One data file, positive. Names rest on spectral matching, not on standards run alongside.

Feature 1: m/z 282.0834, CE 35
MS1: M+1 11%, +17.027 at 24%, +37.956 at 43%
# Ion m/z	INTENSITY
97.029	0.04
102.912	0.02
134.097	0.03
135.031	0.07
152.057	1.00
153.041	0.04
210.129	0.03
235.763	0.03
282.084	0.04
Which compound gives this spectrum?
C10H12N5O5+; most likely C10H11N5O5 as [M+H]+. No structure assigned. Estimated probability 0.89. Elutes at 4.8 min.
Annotated peaks: 135.031 C5H3N4O+; 152.057 C5H6N5O+; 282.084 C10H12N5O5+ (precursor)
Candidates for C10H11N5O5 [M+H]+, with the chance of each: N=C1N=C2C(=NCN2C(C=O)OC(C=O)CO)C(=O)N1 (0.10); Nc1nc2c(ncn2C2OC(C=O)C(O)C2O)c(=O)[nH]1 (0.08); none of these (0.82)

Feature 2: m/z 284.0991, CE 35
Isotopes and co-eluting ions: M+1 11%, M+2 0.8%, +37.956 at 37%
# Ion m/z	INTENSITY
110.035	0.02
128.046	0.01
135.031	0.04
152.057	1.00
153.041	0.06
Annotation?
C10H14N5O5+; most likely C10H13N5O5 as [M+H]+. No structure assigned. Likely class: Purine nucleosides. Estimated probability 1.00. Elutes at 4.8 min.
Annotated peaks: 135.031 C5H3N4O+; 152.057 C5H6N5O+; 153.041 C5H5N4O2+
Candidates for C10H13N5O5 [M+H]+, with the chance of each: Guanosine, Nc1nc2c(ncn2C2OC(CO)C(O)C2O)c(=O)[nH]1 (0.43); none of these (0.57)

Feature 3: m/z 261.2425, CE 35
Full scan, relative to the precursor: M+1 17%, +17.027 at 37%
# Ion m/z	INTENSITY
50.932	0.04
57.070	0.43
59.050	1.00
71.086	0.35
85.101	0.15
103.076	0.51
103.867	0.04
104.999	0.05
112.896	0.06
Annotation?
C15H33O3+; most likely C15H32O3 as [M+H]+. No structure assigned. Likely class: Organooxygen compounds. Estimated probability 0.97. Elutes at 4.8 min.
Annotated peaks: 57.070 C4H9+; 59.050 C3H7O+; 71.086 C5H11+; 85.101 C6H13+; 103.076 C5H11O2+
Candidates for C15H32O3 [M+H]+, with the chance of each: 1-[2-(2-methoxyethoxy)ethoxy]decane, CCCCCCCCCCOCCOCCOC (0.45); none of these (0.55)

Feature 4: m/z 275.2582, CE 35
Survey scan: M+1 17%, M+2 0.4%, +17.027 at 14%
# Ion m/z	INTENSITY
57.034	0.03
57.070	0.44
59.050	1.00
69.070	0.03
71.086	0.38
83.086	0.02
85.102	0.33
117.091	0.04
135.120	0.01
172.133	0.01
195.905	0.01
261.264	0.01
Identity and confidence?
C16H35O3+; most likely C16H34O3 as [M+H]+. No structure assigned. Estimated probability 0.99. Elutes at 4.8 min.
Annotated peaks: 57.070 C4H9+; 59.050 C3H7O+; 71.086 C5H11+; 85.102 C6H13+; 117.091 C6H13O2+
Candidates for C16H34O3 [M+H]+, with the chance of each: 1-(1-decoxypropan-2-yloxy)propan-2-ol, CCCCCCCCCCOCC(C)OCC(C)O (0.11); CC(C)CCCC(C)CCOCC(C)OCC(C)O (in silico) (0.08); none of these (0.81)

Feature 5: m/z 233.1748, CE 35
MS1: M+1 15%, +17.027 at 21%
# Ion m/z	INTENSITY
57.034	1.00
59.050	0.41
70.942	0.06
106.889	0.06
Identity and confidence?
Composition C12H25O4+; not identified further. Estimated probability 0.98. Elutes at 4.8 min.
Annotated peaks: 57.034 C3H5O+; 59.050 C3H7O+
Candidates, with the chance of each: 3-[3-(3-prop-2-enoxypropoxy)propoxy]propan-1-ol, C=CCOCCCOCCCOCCCO as [M+H]+ (0.08); Tetrapropylene glycol, CC(O)COC(C)COC(C)COC(C)CO as [M+H-H2O]+ (0.06); CC=COC(C)COCC(C)OCC(C)O as [M+H]+ (in silico) (0.04); none of these (0.82)

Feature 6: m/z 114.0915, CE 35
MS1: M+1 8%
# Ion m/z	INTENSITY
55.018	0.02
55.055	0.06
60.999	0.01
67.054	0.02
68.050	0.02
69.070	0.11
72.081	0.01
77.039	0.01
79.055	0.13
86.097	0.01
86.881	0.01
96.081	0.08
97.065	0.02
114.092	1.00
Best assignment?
Composition C6H12NO+; not identified further. Estimated probability 1.00. Elutes at 4.8 min.
Annotated peaks: 55.018 C3H3O+ (C3H9N lost); 55.055 C4H7+ (C2H5NO lost); 67.054 C5H7+ (CH5NO lost); 68.050 C4H6N+ (C2H6O lost); 69.070 C5H9+ (CH3NO lost); 72.081 C4H10N+ (C2H2O lost); 79.055 C6H7+ (H2O + NH3 lost); 86.097 C5H12N+ (CO lost); 96.081 C6H10N+ (H2O lost); 97.065 C6H9O+ (NH3 lost); 114.092 C6H12NO+ (precursor)

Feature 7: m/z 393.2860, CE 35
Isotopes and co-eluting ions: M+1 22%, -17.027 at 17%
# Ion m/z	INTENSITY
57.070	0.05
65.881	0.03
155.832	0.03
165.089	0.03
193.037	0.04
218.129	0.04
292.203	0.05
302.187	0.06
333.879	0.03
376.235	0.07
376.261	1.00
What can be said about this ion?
C21H37N4O3+; most likely C21H33N3O3 as [M+NH4]+. No structure assigned. Likely class: Benzene and substituted derivatives. Estimated probability 0.75. Elutes at 4.8 min.
Annotated peaks: 57.070 C4H9+; 218.129 C12H16N3O+; 292.203 C16H26N3O2+; 376.261 C21H34N3O3+ (NH3 lost)
Candidates for C21H33N3O3 [M+NH4]+, with the chance of each: CC(C)(C)C(=O)Nc1cc(NC(=O)C(C)(C)C)cc(NC(=O)C(C)(C)C)c1 (0.35); none of these (0.65)

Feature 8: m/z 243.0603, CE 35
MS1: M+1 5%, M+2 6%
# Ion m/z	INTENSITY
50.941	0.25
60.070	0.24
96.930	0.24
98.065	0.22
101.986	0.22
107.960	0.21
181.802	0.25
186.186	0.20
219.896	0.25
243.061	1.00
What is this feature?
Unknown. Elutes at 4.8 min.

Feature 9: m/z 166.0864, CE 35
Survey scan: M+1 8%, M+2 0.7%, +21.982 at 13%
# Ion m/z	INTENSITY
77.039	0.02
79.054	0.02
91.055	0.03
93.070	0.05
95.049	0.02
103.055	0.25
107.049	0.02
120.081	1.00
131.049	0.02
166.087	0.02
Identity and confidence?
Phenylalanine, C9H11NO2, [M+H]+, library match (level 2). SMILES NC(Cc1ccccc1)C(=O)O Regioisomers cannot be ruled out by MS2. Belongs to Carboxylic acids and derivatives. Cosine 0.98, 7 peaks. Elutes at 4.9 min.
Annotated peaks: 77.039 C6H5+ (C3H7NO2 lost); 79.054 C6H7+ (C3H5NO2 lost); 91.055 C7H7+ (C2H5NO2 lost); 93.070 C7H9+ (C2H3NO2 lost); 103.055 C8H7+ (CH5NO2 lost); 107.049 C7H7O+ (C2H5NO lost); 120.081 C8H10N+ (CH2O2 lost); 166.087 C9H12NO2+ (precursor)

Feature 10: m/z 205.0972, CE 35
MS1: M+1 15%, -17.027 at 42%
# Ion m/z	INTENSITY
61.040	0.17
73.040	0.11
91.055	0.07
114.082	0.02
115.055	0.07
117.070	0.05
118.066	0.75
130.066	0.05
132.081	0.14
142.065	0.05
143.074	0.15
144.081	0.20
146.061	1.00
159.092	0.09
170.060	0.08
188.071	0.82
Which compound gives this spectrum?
Putatively Tryptophan (C11H12N2O2, [M+H]+): c1cccc2c(CC(N)C(=O)O)c[nH]c12 Stereochemistry is not determined. Belongs to Organoheterocyclic compounds > Indoles and derivatives. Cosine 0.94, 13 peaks. Elutes at 4.8 min.
Annotated peaks: 91.055 C7H7+; 115.055 C9H7+ (C2H6N2O2 lost); 117.070 C9H9+ (C2H4N2O2 lost); 118.066 C8H8N+ (*c1c[nH]c2ccccc12); 130.066 C9H8N+ indolylmethyl (quinolinium); 132.081 C9H10N+ (*Cc1c[nH]c2ccccc12); 142.065 C10H8N+ (CH5NO2 lost); 143.074 C10H9N+•; 144.081 C10H10N+ (CH3NO2 lost); 146.061 C9H8NO+ (C2H5NO lost); 159.092 C10H11N2+ tryptophan immonium; 170.060 C11H8NO+ (H2O + NH3 lost); 188.071 C11H10NO2+ (NH3 lost)

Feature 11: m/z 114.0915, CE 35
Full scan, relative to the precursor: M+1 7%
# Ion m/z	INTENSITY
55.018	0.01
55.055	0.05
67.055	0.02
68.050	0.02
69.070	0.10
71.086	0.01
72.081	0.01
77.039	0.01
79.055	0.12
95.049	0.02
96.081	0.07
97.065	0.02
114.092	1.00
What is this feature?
Composition C6H12NO+; not identified further. Estimated probability 1.00. Elutes at 4.8 min.
Annotated peaks: 55.018 C3H3O+ (C3H9N lost); 55.055 C4H7+ (C2H5NO lost); 67.055 C5H7+ (CH5NO lost); 68.050 C4H6N+ (C2H6O lost); 69.070 C5H9+ (CH3NO lost); 71.086 C5H11+ (HNCO lost); 72.081 C4H10N+ (C2H2O lost); 79.055 C6H7+ (H2O + NH3 lost); 96.081 C6H10N+ (H2O lost); 97.065 C6H9O+ (NH3 lost); 114.092 C6H12NO+ (precursor)

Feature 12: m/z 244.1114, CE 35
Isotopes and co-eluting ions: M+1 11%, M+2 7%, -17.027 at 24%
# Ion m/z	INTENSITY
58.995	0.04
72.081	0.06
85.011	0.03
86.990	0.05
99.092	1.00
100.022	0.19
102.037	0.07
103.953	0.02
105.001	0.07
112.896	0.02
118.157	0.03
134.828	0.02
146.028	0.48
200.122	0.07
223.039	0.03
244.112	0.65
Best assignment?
Ion formula probably C10H18N3O2S+. Estimated probability 0.81. Elutes at 4.8 min.
Annotated peaks: 58.995 C2H3S+; 72.081 C4H10N+; 86.990 C3H3OS+; 99.092 C5H11N2+; 100.022 C4H6NS+; 102.037 C4H8NS+; 105.001 C3H5O2S+; 146.028 C5H8NO2S+ (C5H10N2 lost); 200.122 C9H18N3S+ (CO2 lost); 244.112 C10H18N3O2S+ (precursor)

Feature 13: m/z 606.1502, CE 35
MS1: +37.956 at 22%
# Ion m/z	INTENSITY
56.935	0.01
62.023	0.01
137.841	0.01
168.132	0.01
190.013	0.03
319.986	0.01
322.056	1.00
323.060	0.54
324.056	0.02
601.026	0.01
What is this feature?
Unassigned. Elutes at 4.8 min.

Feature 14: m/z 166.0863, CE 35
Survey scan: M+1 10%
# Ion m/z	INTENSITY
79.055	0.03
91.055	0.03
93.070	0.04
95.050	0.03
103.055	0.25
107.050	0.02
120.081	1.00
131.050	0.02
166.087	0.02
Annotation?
C9H11NO2, seen as [M+H]+. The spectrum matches Phenylalanine, NC(Cc1ccccc1)C(=O)O (MSI level 2). Stereochemistry is not determined. Belongs to Carboxylic acids and derivatives. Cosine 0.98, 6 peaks. Elutes at 4.8 min.
Annotated peaks: 79.055 C6H7+ (C3H5NO2 lost); 91.055 C7H7+ (C2H5NO2 lost); 93.070 C7H9+ (C2H3NO2 lost); 95.050 C6H7O+ (C3H5NO lost); 103.055 C8H7+ (CH5NO2 lost); 107.050 C7H7O+ (C2H5NO lost); 120.081 C8H10N+ (CH2O2 lost); 166.087 C9H12NO2+ (precursor)

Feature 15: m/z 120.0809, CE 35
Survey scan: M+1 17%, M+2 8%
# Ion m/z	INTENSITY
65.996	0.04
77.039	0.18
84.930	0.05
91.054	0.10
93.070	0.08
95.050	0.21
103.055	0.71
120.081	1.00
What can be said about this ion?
Composition C8H10N+; not identified further. May be an in-source fragment. Estimated probability 1.00. Elutes at 4.8 min.
Annotated peaks: 77.039 C6H5+ (C2H5N lost); 91.054 C7H7+ (CH3N lost); 93.070 C7H9+ (HCN lost); 103.055 C8H7+ (NH3 lost); 120.081 C8H10N+ (precursor)

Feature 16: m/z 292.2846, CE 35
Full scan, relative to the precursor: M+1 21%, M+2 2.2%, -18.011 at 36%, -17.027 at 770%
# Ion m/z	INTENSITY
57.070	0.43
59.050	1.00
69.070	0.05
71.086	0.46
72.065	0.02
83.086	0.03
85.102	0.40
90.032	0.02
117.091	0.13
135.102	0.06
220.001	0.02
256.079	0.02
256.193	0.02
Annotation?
C16H38NO3+; most likely C16H34O3 as [M+NH4]+. No structure assigned. Estimated probability 0.95. Elutes at 4.8 min.
Annotated peaks: 57.070 C4H9+; 59.050 C3H7O+; 69.070 C5H9+; 71.086 C5H11+; 85.102 C6H13+; 117.091 C6H13O2+; 135.102 C6H15O3+

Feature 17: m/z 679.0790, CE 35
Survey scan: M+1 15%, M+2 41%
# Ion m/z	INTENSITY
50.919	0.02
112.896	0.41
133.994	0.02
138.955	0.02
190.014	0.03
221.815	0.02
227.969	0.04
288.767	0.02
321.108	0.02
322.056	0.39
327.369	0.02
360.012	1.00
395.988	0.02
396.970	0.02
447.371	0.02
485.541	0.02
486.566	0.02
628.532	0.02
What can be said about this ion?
No annotation. Elutes at 4.8 min.

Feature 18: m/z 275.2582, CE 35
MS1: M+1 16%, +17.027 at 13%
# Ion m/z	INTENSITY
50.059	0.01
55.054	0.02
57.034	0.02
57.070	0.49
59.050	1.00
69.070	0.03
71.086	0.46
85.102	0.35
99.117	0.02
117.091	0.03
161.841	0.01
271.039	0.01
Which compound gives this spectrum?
C16H35O3+; most likely C16H34O3 as [M+H]+. No structure assigned. Estimated probability 0.99. Elutes at 4.7 min.
Annotated peaks: 57.070 C4H9+; 59.050 C3H7O+; 71.086 C5H11+; 85.102 C6H13+
Candidates for C16H34O3 [M+H]+, with the chance of each: 1-(1-decoxypropan-2-yloxy)propan-2-ol, CCCCCCCCCCOCC(C)OCC(C)O (0.11); CC(C)CCCC(C)CCOCC(C)OCC(C)O (in silico) (0.08); none of these (0.81)

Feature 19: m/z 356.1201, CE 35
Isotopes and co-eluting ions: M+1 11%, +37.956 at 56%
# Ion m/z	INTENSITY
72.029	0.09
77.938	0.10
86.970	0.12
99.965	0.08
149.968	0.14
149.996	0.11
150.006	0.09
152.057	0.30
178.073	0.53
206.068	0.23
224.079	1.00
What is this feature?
C13H18N5O7+; most likely C13H17N5O7 as [M+H]+. No structure assigned. Likely class: Purine nucleosides. Estimated probability 0.96. Elutes at 4.8 min.
Annotated peaks: 149.968 C2NO7+; 152.057 C5H6N5O+; 178.073 C7H8N5O+; 206.068 C8H8N5O2+; 224.079 C8H10N5O3+
Candidates for C13H17N5O7 [M+H]+, with the chance of each: CC(Nc1nc(O)c2ncn(C3OC(CO)C(O)C3O)c2n1)C(=O)O (0.24); O=C(O)CCNc1nc2c(ncn2C2OC(CO)C(O)C2O)c(=O)[nH]1 (0.04); CC(=O)C(O)Nc1nc2c(ncn2C2OC(CO)C(O)C2O)c(=O)[nH]1 (in silico) (0.04); none of these (0.68)

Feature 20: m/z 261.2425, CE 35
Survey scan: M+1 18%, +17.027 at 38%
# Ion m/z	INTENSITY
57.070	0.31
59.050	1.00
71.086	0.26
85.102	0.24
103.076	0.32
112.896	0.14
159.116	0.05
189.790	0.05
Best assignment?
C15H33O3+; most likely C15H32O3 as [M+H]+. No structure assigned. Likely class: Organooxygen compounds. Estimated probability 0.97. Elutes at 4.7 min.
Annotated peaks: 57.070 C4H9+; 59.050 C3H7O+; 71.086 C5H11+; 85.102 C6H13+; 103.076 C5H11O2+
Candidates for C15H32O3 [M+H]+, with the chance of each: 1-[2-(2-methoxyethoxy)ethoxy]decane, CCCCCCCCCCOCCOCCOC (0.45); none of these (0.55)

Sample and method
Organism: Vibrio cholerae
MS platform: Thermo Fusion Orbitrap
Sample: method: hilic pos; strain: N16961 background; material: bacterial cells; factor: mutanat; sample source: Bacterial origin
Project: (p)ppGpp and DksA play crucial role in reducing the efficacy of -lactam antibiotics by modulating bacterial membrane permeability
